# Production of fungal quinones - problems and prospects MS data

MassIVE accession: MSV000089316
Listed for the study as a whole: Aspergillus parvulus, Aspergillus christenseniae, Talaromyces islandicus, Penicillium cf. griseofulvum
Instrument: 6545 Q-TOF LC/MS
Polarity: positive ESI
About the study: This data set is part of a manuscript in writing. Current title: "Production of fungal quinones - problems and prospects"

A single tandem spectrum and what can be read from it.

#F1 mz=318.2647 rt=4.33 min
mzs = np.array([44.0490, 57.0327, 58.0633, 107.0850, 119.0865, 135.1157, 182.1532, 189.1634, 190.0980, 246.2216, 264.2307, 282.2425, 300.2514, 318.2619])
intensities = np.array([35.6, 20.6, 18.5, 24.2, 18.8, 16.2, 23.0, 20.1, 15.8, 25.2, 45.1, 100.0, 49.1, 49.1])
ann = ["C2H6N+", "C3H5O+", "", "C8H11+", "C9H11+ (C8H25NO4 lost)", "C10H15+ (C7H21NO4 lost)", "", "C14H21+ (C3H15NO4 lost)", "", "C17H28N+ (H8O4 lost)", "C17H30NO+ (3 H2O lost)", "C17H32NO2+ (2 H2O lost)", "C17H34NO3+ (H2O lost)", "C17H36NO4+ (precursor)"]
Call: Likely formula C17H35NO4 ([M+H]+, ion C17H36NO4+).
Possible structures for C17H35NO4 [M+H]+ (probability): batzellaside B, CCCCCCCCCC(O)CC1CC(O)C(O)C(CO)N1, p=32%; CCCCCCCCCCCC(O)C1NC(CO)C(O)C1O, p=9%; not listed, p=59%
